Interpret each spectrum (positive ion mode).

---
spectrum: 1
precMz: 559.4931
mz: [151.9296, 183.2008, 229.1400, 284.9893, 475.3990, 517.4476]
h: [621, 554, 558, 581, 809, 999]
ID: Not annotated. Eluted at 1008 s. Collision energy 21.

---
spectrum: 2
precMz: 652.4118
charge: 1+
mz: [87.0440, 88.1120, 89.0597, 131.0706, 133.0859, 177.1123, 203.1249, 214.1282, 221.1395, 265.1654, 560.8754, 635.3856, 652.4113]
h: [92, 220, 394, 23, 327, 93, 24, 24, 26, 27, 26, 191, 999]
assignment: ["C4H7O2+", null, "C4H9O2+", "C6H11O3+", "C6H13O3+", "C8H17O4+", null, null, null, "C12H25O6+", null, "C28H59O15+ (NH3 lost)", "C28H62NO15+ precursor"]
ID: Composition C28H62NO15+; not identified further. Likely class: Organooxygen compounds. Eluted at 1313 s. Collision energy 21.

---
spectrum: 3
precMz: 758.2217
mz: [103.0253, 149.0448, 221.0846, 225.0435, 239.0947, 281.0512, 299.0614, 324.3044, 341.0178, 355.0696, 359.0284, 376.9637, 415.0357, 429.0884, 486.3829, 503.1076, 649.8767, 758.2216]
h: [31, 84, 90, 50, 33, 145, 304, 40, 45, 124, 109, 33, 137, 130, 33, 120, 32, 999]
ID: No annotation. Eluted at 1306 s. Collision energy 21.

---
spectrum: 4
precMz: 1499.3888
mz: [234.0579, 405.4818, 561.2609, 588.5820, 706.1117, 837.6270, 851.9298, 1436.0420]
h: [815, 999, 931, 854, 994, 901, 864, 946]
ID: No annotation. Eluted at 1016 s. Collision energy 21.

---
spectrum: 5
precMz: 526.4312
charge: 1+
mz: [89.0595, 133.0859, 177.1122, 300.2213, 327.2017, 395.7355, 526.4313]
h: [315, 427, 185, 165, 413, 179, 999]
assignment: [null, null, null, null, "C14H31O8+", null, "C27H60NO8+ precursor"]
ID: Likely formula C27H56O8 ([M+NH4]+, ion C27H60NO8+). Likely class: Organooxygen compounds. Eluted at 1158 s. Collision energy 21.
Ranked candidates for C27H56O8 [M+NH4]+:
  CCCCCCCCCCCCCOCCOCCOCCOCCOCCOCCOCCO 0.19
  CCCCCCCCCCCC(C)OCCOCCOCCOCCOCCOCCOCCO (in silico) 0.10
  other 0.71

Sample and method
Source: Homo sapiens; human cytomegalovirus
Mass spectrometer: Thermo Orbitrap Exploris 240
Strain: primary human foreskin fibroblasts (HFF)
Method: positive mode, reversed phase C18
Treatment: HCMV infection with vehicle (water)
Time: 72 hours post infection
Material: cultured primary fibroblast cells
This injection: dna synthesis inhibtor: H20 Time
Study: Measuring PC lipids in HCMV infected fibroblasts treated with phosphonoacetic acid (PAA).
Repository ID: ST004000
